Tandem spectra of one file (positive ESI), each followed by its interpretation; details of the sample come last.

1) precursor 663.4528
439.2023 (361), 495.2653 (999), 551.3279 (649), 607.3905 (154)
Tris(2,4-di-tert-butylphenyl)phosphate, C42H63O4P, [M+H]+, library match (level 2). SMILES CC(C)(C)c1ccc(OP(=O)(Oc2ccc(C(C)(C)C)cc2C(C)(C)C)Oc2ccc(C(C)(C)C)cc2C(C)(C)C)c(C(C)(C)C)c1. Compound class: Organic acids and derivatives > Organic phosphoric acids and derivatives. Retention time: 1995 s.
Peak formulas, by exact mass: m/z 439.2023 C26H32O4P+; m/z 495.2653 C30H40O4P+ (loss of C12H24); m/z 551.3279 C34H48O4P+ (loss of C8H16); m/z 607.3905 C38H56O4P+ (loss of C4H8)

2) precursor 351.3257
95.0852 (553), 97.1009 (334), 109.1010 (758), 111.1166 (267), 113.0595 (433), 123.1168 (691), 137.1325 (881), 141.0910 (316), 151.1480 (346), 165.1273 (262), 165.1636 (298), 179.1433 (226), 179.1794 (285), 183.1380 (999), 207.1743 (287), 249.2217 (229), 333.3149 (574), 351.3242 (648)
The ion is C23H43O2+. Estimated probability 0.98. Retention time: 2001 s.
Peak formulas, by exact mass: m/z 95.0852 C7H11+; m/z 97.1009 C7H13+; m/z 109.1010 C8H13+; m/z 111.1166 C8H15+; m/z 113.0595 C6H9O2+; m/z 123.1168 C9H15+; m/z 137.1325 C10H17+; m/z 141.0910 C8H13O2+; m/z 151.1480 C11H19+; m/z 165.1273 C11H17O+ (loss of C12H26O); m/z 165.1636 C12H21+ (loss of C11H22O2); m/z 179.1433 C12H19O+ (loss of C11H24O); m/z 179.1794 C13H23+ (loss of C10H20O2); m/z 183.1380 C11H19O2+ (loss of C12H24); m/z 207.1743 C14H23O+ (loss of C9H20O); m/z 249.2217 C17H29O+ (loss of C6H14O); m/z 333.3149 C23H41O+ (loss of H2O); m/z 351.3242 C23H43O2+ (precursor)

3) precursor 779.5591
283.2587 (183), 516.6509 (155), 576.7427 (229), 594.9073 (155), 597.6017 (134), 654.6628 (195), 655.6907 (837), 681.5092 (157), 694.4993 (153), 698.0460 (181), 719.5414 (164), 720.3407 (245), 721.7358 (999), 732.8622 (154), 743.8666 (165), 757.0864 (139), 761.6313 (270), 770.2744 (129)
No annotation. Retention time: 2015 s.

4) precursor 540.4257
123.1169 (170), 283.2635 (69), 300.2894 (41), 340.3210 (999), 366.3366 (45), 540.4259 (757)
The ion is C31H58NO6+. Likely class: Fatty Acyls. Estimated probability 0.99. Retention time: 2035 s.
Peak formulas, by exact mass: m/z 123.1169 C9H15+; m/z 283.2635 C18H35O2+; m/z 300.2894 C18H38NO2+; m/z 340.3210 C21H42NO2+; m/z 366.3366 C23H44NO2+ (loss of C8H14O4); m/z 540.4259 C31H58NO6+ (precursor)

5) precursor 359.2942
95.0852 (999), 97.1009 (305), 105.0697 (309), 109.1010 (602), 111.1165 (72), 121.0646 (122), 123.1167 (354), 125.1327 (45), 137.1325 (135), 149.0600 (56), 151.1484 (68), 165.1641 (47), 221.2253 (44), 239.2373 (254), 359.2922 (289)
The ion is C24H39O2+. Estimated probability 0.99. Retention time: 2059 s.
Peak formulas, by exact mass: m/z 95.0852 C7H11+; m/z 97.1009 C7H13+; m/z 105.0697 C8H9+; m/z 109.1010 C8H13+; m/z 111.1165 C8H15+; m/z 121.0646 C8H9O+; m/z 123.1167 C9H15+; m/z 125.1327 C9H17+; m/z 137.1325 C10H17+; m/z 149.0600 C9H9O2+; m/z 151.1484 C11H19+; m/z 165.1641 C12H21+ (loss of C12H18O2); m/z 221.2253 C16H29+ (loss of C8H10O2); m/z 239.2373 C16H31O+ (loss of C8H8O); m/z 359.2922 C24H39O2+ (precursor)

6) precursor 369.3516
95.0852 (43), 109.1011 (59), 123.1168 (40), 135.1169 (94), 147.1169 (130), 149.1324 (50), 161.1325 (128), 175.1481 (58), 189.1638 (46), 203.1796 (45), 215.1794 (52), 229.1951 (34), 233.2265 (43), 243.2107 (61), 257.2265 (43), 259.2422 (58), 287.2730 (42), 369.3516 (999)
The ion is C27H45+. Likely class: Steroids and steroid derivatives. Estimated probability 1.00. Retention time: 2064 s.
Peak formulas, by exact mass: m/z 95.0852 C7H11+; m/z 109.1011 C8H13+; m/z 123.1168 C9H15+; m/z 135.1169 C10H15+; m/z 147.1169 C11H15+; m/z 149.1324 C11H17+; m/z 161.1325 C12H17+; m/z 175.1481 C13H19+ (loss of C14H26); m/z 189.1638 C14H21+ (loss of C13H24); m/z 203.1796 C15H23+ (loss of C12H22); m/z 215.1794 C16H23+ (loss of C11H22); m/z 229.1951 C17H25+ (loss of C10H20); m/z 233.2265 C17H29+ (loss of C10H16); m/z 243.2107 C18H27+ (loss of C9H18); m/z 257.2265 C19H29+ (loss of C8H16); m/z 259.2422 C19H31+ (loss of C8H14); m/z 287.2730 C21H35+ (loss of C6H10); m/z 369.3516 C27H45+ (precursor)

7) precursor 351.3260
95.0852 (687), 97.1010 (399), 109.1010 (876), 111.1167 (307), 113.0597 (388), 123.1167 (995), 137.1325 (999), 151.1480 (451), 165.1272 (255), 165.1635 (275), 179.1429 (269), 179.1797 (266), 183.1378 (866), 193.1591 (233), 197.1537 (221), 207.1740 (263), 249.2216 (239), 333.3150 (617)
The ion is C23H43O2+. Estimated probability 0.98. Retention time: 2067 s.
Peak formulas, by exact mass: m/z 95.0852 C7H11+; m/z 97.1010 C7H13+; m/z 109.1010 C8H13+; m/z 111.1167 C8H15+; m/z 113.0597 C6H9O2+; m/z 123.1167 C9H15+; m/z 137.1325 C10H17+; m/z 151.1480 C11H19+; m/z 165.1272 C11H17O+ (loss of C12H26O); m/z 165.1635 C12H21+ (loss of C11H22O2); m/z 179.1429 C12H19O+ (loss of C11H24O); m/z 179.1797 C13H23+ (loss of C10H20O2); m/z 183.1378 C11H19O2+ (loss of C12H24); m/z 193.1591 C13H21O+ (loss of C10H22O); m/z 197.1537 C12H21O2+ (loss of C11H22); m/z 207.1740 C14H23O+ (loss of C9H20O); m/z 249.2216 C17H29O+ (loss of C6H14O); m/z 333.3150 C23H41O+ (loss of H2O)

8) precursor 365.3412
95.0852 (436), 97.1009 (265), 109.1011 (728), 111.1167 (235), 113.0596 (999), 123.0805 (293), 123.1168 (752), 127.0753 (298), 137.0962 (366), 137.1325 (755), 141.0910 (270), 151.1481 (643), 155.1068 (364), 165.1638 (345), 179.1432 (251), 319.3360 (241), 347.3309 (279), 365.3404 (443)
The ion is C24H45O2+. Estimated probability 0.96. Retention time: 2175 s.
Peak formulas, by exact mass: m/z 95.0852 C7H11+; m/z 97.1009 C7H13+; m/z 109.1011 C8H13+; m/z 111.1167 C8H15+; m/z 113.0596 C6H9O2+; m/z 123.0805 C8H11O+; m/z 123.1168 C9H15+; m/z 127.0753 C7H11O2+; m/z 137.0962 C9H13O+; m/z 137.1325 C10H17+; m/z 141.0910 C8H13O2+; m/z 151.1481 C11H19+; m/z 155.1068 C9H15O2+; m/z 165.1638 C12H21+; m/z 179.1432 C12H19O+ (loss of C12H26O); m/z 319.3360 C23H43+ (loss of CH2O2); m/z 347.3309 C24H43O+ (loss of H2O); m/z 365.3404 C24H45O2+ (precursor)

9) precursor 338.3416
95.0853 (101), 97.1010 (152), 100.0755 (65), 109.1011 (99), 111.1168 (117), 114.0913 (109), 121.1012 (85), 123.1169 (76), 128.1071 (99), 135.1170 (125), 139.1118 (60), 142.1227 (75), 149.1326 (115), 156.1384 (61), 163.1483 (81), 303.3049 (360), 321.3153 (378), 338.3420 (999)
FA 22:1 amide, C22H43NO, [M+H]+ (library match). Retention time: 2218 s.
Peak formulas, by exact mass: m/z 97.1010 C7H13+; m/z 109.1011 C8H13+; m/z 111.1168 C8H15+; m/z 114.0913 C6H12NO+; m/z 121.1012 C9H13+; m/z 123.1169 C9H15+; m/z 128.1071 C7H14NO+; m/z 135.1170 C10H15+; m/z 139.1118 C9H15O+ (loss of C13H29N); m/z 142.1227 C8H16NO+ (loss of C14H28); m/z 149.1326 C11H17+ (loss of C11H27NO); m/z 156.1384 C9H18NO+ (loss of C13H26); m/z 163.1483 C12H19+ (loss of C10H25NO); m/z 303.3049 C22H39+ (loss of H2O + NH3); m/z 321.3153 C22H41O+ (loss of NH3); m/z 338.3420 C22H44NO+ (precursor)

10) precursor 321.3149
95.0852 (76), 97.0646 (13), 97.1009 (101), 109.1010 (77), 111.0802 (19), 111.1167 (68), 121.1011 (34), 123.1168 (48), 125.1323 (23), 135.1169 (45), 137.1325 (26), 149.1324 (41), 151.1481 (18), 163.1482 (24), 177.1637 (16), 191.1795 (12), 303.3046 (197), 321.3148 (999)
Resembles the [M+H-H2O]+ spectrum of Lactobacillic acid (CCCCCCC1CC1CCCCCCCCCC(=O)O, m/z 279.2682); the precursor differs by +C3H6. Ion formula C22H41O+. Retention time: 2228 s.
Peak formulas, by exact mass: m/z 95.0852 C7H11+; m/z 97.0646 C6H9O+; m/z 97.1009 C7H13+; m/z 109.1010 C8H13+; m/z 111.0802 C7H11O+; m/z 111.1167 C8H15+; m/z 121.1011 C9H13+; m/z 123.1168 C9H15+ (loss of C13H26O); m/z 125.1323 C9H17+ (loss of C13H24O); m/z 135.1169 C10H15+ (loss of C12H26O); m/z 137.1325 C10H17+ (loss of C12H24O); m/z 149.1324 C11H17+ (loss of C11H24O); m/z 151.1481 C11H19+ (loss of C11H22O); m/z 163.1482 C12H19+ (loss of C10H22O); m/z 177.1637 C13H21+ (loss of C9H20O); m/z 191.1795 C14H23+ (loss of C8H18O); m/z 303.3046 C22H39+ (loss of H2O); m/z 321.3148 C22H41O+ (precursor)

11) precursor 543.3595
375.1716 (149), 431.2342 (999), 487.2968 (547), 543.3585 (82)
Likely formula C33H51O4P ([M+H]+, ion C33H52O4P+). Estimated probability 0.91. Retention time: 2241 s.
Peak formulas, by exact mass: m/z 375.1716 C21H28O4P+ (loss of C12H24); m/z 431.2342 C25H36O4P+ (loss of C8H16); m/z 487.2968 C29H44O4P+ (loss of C4H8); m/z 543.3585 C33H52O4P+ (precursor)
Possible structures for C33H51O4P [M+H]+ (probability): CCC(C)OP1(=O)Oc2c(cc(C(C)(C)C)cc2C(C)(C)C)Cc2cc(C(C)(C)C)cc(C(C)(C)C)c2O1: 11%; other: 89%

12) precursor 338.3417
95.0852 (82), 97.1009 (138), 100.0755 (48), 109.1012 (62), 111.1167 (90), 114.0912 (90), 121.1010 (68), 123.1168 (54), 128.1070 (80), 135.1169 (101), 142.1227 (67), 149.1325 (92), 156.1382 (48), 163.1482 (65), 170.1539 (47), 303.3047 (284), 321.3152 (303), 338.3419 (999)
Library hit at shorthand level: FA 22:1 amide | C22H43NO | [M+H]+. The chain is known only by its carbons and double bonds. Retention time: 2281 s.
Peak formulas, by exact mass: m/z 97.1009 C7H13+; m/z 109.1012 C8H13+; m/z 111.1167 C8H15+; m/z 114.0912 C6H12NO+; m/z 121.1010 C9H13+; m/z 123.1168 C9H15+; m/z 128.1070 C7H14NO+; m/z 135.1169 C10H15+; m/z 142.1227 C8H16NO+ (loss of C14H28); m/z 149.1325 C11H17+ (loss of C11H27NO); m/z 156.1382 C9H18NO+ (loss of C13H26); m/z 163.1482 C12H19+ (loss of C10H25NO); m/z 170.1539 C10H20NO+ (loss of C12H24); m/z 303.3047 C22H39+ (loss of H2O + NH3); m/z 321.3152 C22H41O+ (loss of NH3); m/z 338.3419 C22H44NO+ (precursor)

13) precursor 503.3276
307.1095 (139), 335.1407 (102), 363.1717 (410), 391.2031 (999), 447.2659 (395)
Likely formula C30H47O4P ([M+H]+, ion C30H48O4P+). Likely class: Organic phosphoric acids and derivatives. Estimated probability 0.94. Retention time: 2449 s.
Peak formulas, by exact mass: m/z 307.1095 C16H20O4P+ (loss of C14H28); m/z 335.1407 C18H24O4P+ (loss of C12H24); m/z 363.1717 C20H28O4P+ (loss of C10H20); m/z 391.2031 C22H32O4P+ (loss of C8H16); m/z 447.2659 C26H40O4P+ (loss of C4H8)
Possible structures for C30H47O4P [M+H]+ (probability): bis(2,4-ditert-butylphenyl) ethyl phosphate, CCOP(=O)(Oc1ccc(C(C)(C)C)cc1C(C)(C)C)Oc1ccc(C(C)(C)C)cc1C(C)(C)C: 51%; other: 49%

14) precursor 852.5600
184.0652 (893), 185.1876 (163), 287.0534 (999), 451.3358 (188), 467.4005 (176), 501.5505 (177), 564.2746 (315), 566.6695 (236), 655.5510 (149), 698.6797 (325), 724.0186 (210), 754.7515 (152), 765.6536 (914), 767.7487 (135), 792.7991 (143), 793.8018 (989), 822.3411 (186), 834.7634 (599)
Not annotated. Retention time: 2541 s.

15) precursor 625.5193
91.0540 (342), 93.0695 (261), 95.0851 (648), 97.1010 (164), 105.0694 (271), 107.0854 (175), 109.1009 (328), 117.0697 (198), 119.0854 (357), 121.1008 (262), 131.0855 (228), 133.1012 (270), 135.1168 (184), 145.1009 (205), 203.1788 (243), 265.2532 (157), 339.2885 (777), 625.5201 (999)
Likely formula C41H70O5 ([M+H-H2O]+, ion C41H69O4+). Likely class: Glycerolipids. Estimated probability 0.97. Retention time: 2574 s.
Peak formulas, by exact mass: m/z 91.0540 C7H7+; m/z 93.0695 C7H9+; m/z 95.0851 C7H11+; m/z 97.1010 C7H13+; m/z 105.0694 C8H9+; m/z 107.0854 C8H11+; m/z 109.1009 C8H13+; m/z 117.0697 C9H9+; m/z 119.0854 C9H11+; m/z 121.1008 C9H13+; m/z 131.0855 C10H11+; m/z 133.1012 C10H13+; m/z 135.1168 C10H15+; m/z 145.1009 C11H13+; m/z 203.1788 C15H23+; m/z 265.2532 C18H33O+; m/z 339.2885 C21H39O3+; m/z 625.5201 C41H69O4+ (precursor)

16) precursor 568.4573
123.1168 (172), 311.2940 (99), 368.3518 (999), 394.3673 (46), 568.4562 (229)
Ion formula probably C33H62NO6+. Estimated probability 0.85. Retention time: 2577 s.
Peak formulas, by exact mass: m/z 123.1168 C9H15+; m/z 311.2940 C20H39O2+; m/z 368.3518 C23H46NO2+; m/z 394.3673 C25H48NO2+ (loss of C8H14O4); m/z 568.4562 C33H62NO6+ (precursor)

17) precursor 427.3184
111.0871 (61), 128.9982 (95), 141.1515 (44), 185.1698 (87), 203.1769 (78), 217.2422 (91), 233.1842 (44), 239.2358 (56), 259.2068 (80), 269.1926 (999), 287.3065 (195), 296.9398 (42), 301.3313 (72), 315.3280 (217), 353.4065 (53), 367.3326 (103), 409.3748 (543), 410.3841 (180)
Unknown. Retention time: 2608 s.

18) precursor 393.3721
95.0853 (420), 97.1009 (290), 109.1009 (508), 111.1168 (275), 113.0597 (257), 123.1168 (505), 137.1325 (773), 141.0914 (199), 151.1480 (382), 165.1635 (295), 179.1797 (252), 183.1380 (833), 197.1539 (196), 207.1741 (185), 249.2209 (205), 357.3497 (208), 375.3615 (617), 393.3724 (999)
Ion formula probably C26H49O2+. Estimated probability 0.82. Retention time: 2634 s.
Peak formulas, by exact mass: m/z 95.0853 C7H11+; m/z 97.1009 C7H13+; m/z 109.1009 C8H13+; m/z 111.1168 C8H15+; m/z 113.0597 C6H9O2+; m/z 123.1168 C9H15+; m/z 137.1325 C10H17+; m/z 141.0914 C8H13O2+; m/z 151.1480 C11H19+; m/z 165.1635 C12H21+; m/z 179.1797 C13H23+; m/z 183.1380 C11H19O2+; m/z 197.1539 C12H21O2+ (loss of C14H28); m/z 207.1741 C14H23O+ (loss of C12H26O); m/z 249.2209 C17H29O+ (loss of C9H20O); m/z 375.3615 C26H47O+ (loss of H2O); m/z 393.3724 C26H49O2+ (precursor)

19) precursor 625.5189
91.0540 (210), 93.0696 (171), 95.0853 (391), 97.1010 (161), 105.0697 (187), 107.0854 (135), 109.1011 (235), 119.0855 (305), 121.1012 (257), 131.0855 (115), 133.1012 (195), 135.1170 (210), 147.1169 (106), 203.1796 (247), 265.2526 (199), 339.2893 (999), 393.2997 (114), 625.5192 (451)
Likely formula C41H70O5 ([M+H-H2O]+, ion C41H69O4+). Estimated probability 0.98. Retention time: 2636 s.
Peak formulas, by exact mass: m/z 91.0540 C7H7+; m/z 93.0696 C7H9+; m/z 95.0853 C7H11+; m/z 97.1010 C7H13+; m/z 105.0697 C8H9+; m/z 107.0854 C8H11+; m/z 109.1011 C8H13+; m/z 119.0855 C9H11+; m/z 121.1012 C9H13+; m/z 131.0855 C10H11+; m/z 133.1012 C10H13+; m/z 135.1170 C10H15+; m/z 147.1169 C11H15+; m/z 203.1796 C15H23+; m/z 265.2526 C18H33O+; m/z 339.2893 C21H39O3+; m/z 393.2997 C24H41O4+; m/z 625.5192 C41H69O4+ (precursor)

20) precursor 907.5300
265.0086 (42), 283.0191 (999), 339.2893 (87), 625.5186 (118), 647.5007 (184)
Likely formula C47H81O13P ([M+Na]+, ion C47H81NaO13P+). Likely class: Glycerophospholipids. Estimated probability 0.98. Retention time: 2644 s.
Peak formulas, by exact mass: m/z 265.0086 C6H11NaO8P+; m/z 283.0191 C6H13NaO9P+; m/z 339.2893 C21H39O3+

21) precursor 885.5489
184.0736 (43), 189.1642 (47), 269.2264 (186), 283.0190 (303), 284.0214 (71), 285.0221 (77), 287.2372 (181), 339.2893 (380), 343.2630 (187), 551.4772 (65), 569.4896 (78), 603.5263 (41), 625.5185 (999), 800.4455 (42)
Likely formula C47H81O13P ([M+H]+, ion C47H82O13P+). Likely class: Glycerophospholipids. Estimated probability 0.96. Retention time: 2646 s.
Peak formulas, by exact mass: m/z 189.1642 C14H21+; m/z 269.2264 C20H29+; m/z 287.2372 C20H31O+; m/z 339.2893 C21H39O3+; m/z 343.2630 C23H35O2+; m/z 551.4772 C31H68O5P+

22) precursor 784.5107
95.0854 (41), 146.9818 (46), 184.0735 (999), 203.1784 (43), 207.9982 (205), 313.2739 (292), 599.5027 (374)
Likely formula C42H74NO10P ([M+H]+, ion C42H75NO10P+). Estimated probability 0.99. Retention time: 2694 s.
Peak formulas, by exact mass: m/z 95.0854 C7H11+; m/z 184.0735 C5H15NO4P+; m/z 203.1784 C15H23+; m/z 313.2739 C19H37O3+; m/z 599.5027 C39H67O4+ (loss of C3H8NO6P)

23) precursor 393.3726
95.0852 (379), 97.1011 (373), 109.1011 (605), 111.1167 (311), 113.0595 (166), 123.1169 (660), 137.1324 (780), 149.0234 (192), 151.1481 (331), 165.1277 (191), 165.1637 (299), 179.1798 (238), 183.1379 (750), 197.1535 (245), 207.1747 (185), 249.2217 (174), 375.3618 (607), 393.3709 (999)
Ion formula probably C26H49O2+. Estimated probability 0.82. Retention time: 2699 s.
Peak formulas, by exact mass: m/z 95.0852 C7H11+; m/z 97.1011 C7H13+; m/z 109.1011 C8H13+; m/z 111.1167 C8H15+; m/z 113.0595 C6H9O2+; m/z 123.1169 C9H15+; m/z 137.1324 C10H17+; m/z 151.1481 C11H19+; m/z 165.1277 C11H17O+; m/z 165.1637 C12H21+; m/z 179.1798 C13H23+; m/z 183.1379 C11H19O2+; m/z 197.1535 C12H21O2+ (loss of C14H28); m/z 207.1747 C14H23O+ (loss of C12H26O); m/z 249.2217 C17H29O+ (loss of C9H20O); m/z 375.3618 C26H47O+ (loss of H2O); m/z 393.3709 C26H49O2+ (precursor)

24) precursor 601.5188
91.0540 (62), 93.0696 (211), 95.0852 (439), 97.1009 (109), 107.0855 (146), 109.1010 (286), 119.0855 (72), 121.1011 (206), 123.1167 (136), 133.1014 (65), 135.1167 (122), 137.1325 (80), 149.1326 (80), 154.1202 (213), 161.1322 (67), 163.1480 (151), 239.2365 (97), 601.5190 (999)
Likely formula C39H70O5 ([M+H-H2O]+, ion C39H69O4+). Likely class: Glycerolipids. Estimated probability 0.95. Retention time: 2705 s.
Peak formulas, by exact mass: m/z 91.0540 C7H7+; m/z 93.0696 C7H9+; m/z 95.0852 C7H11+; m/z 97.1009 C7H13+; m/z 107.0855 C8H11+; m/z 109.1010 C8H13+; m/z 119.0855 C9H11+; m/z 121.1011 C9H13+; m/z 123.1167 C9H15+; m/z 133.1014 C10H13+; m/z 135.1167 C10H15+; m/z 137.1325 C10H17+; m/z 149.1326 C11H17+; m/z 161.1322 C12H17+; m/z 163.1480 C12H19+; m/z 239.2365 C16H31O+; m/z 601.5190 C39H69O4+ (precursor)

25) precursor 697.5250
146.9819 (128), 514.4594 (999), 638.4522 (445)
Lipid SM 32:1;O2 (C37H75N2O6P, [M+Na]+); chains and positions are not fixed. Estimated probability 0.97. Retention time: 2717 s.
Peak formulas, by exact mass: m/z 146.9819 C2H5NaO4P+; m/z 638.4522 C34H66NNaO6P+ (loss of C3H9N)

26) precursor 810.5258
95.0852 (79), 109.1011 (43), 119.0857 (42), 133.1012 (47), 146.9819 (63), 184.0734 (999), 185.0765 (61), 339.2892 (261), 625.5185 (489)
Likely formula C44H76NO10P ([M+H]+, ion C44H77NO10P+). Likely class: Glycerophospholipids. Estimated probability 0.99. Retention time: 2744 s.
Peak formulas, by exact mass: m/z 95.0852 C7H11+; m/z 109.1011 C8H13+; m/z 119.0857 C9H11+; m/z 133.1012 C10H13+; m/z 184.0734 C5H15NO4P+; m/z 339.2892 C21H39O3+

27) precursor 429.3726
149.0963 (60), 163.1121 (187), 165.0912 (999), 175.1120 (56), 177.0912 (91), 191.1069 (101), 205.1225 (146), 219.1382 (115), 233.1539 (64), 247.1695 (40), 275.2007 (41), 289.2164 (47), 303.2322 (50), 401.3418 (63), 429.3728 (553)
The ion is C29H49O2+. Estimated probability 0.98. Retention time: 2756 s.
Peak formulas, by exact mass: m/z 149.0963 C10H13O+; m/z 163.1121 C11H15O+; m/z 165.0912 C10H13O2+; m/z 175.1120 C12H15O+; m/z 177.0912 C11H13O2+; m/z 191.1069 C12H15O2+; m/z 205.1225 C13H17O2+; m/z 219.1382 C14H19O2+; m/z 233.1539 C15H21O2+ (loss of C14H28); m/z 247.1695 C16H23O2+ (loss of C13H26); m/z 275.2007 C18H27O2+ (loss of C11H22); m/z 289.2164 C19H29O2+ (loss of C10H20); m/z 303.2322 C20H31O2+ (loss of C9H18); m/z 401.3418 C27H45O2+ (loss of C2H4); m/z 429.3728 C29H49O2+ (precursor)

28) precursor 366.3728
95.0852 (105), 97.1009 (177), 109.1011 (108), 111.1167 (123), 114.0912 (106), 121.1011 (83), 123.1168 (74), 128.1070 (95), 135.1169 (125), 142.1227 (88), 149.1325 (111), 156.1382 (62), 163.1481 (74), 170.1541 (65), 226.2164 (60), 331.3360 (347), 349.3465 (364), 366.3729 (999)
Likely formula C24H47NO ([M+H]+, ion C24H48NO+). Likely class: Fatty Acyls. Estimated probability 0.98. Retention time: 2781 s.
Peak formulas, by exact mass: m/z 95.0852 C7H11+; m/z 97.1009 C7H13+; m/z 109.1011 C8H13+; m/z 111.1167 C8H15+; m/z 114.0912 C6H12NO+; m/z 121.1011 C9H13+; m/z 123.1168 C9H15+; m/z 128.1070 C7H14NO+; m/z 135.1169 C10H15+; m/z 142.1227 C8H16NO+; m/z 149.1325 C11H17+; m/z 156.1382 C9H18NO+; m/z 163.1481 C12H19+; m/z 170.1541 C10H20NO+ (loss of C14H28); m/z 226.2164 C14H28NO+ (loss of C10H20); m/z 331.3360 C24H43+ (loss of H2O + NH3); m/z 349.3465 C24H45O+ (loss of NH3); m/z 366.3729 C24H48NO+ (precursor)

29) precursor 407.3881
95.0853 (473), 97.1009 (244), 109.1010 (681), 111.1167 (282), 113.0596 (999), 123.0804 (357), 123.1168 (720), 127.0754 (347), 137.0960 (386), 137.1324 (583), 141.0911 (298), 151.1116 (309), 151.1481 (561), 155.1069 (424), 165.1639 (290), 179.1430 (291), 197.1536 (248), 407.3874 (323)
The ion is C27H51O2+. Estimated probability 0.94. Retention time: 2785 s.
Peak formulas, by exact mass: m/z 95.0853 C7H11+; m/z 97.1009 C7H13+; m/z 109.1010 C8H13+; m/z 111.1167 C8H15+; m/z 113.0596 C6H9O2+; m/z 123.0804 C8H11O+; m/z 123.1168 C9H15+; m/z 127.0754 C7H11O2+; m/z 137.0960 C9H13O+; m/z 137.1324 C10H17+; m/z 141.0911 C8H13O2+; m/z 151.1116 C10H15O+; m/z 151.1481 C11H19+; m/z 155.1069 C9H15O2+; m/z 165.1639 C12H21+; m/z 179.1430 C12H19O+; m/z 197.1536 C12H21O2+; m/z 407.3874 C27H51O2+ (precursor)

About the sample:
Organism or sample type: Homo sapiens
Instrument: LTQ Orbitrap Velos
Treatment: mock infection (no virus)
Material: primary lung fibroblasts
Time: 36 h
Method: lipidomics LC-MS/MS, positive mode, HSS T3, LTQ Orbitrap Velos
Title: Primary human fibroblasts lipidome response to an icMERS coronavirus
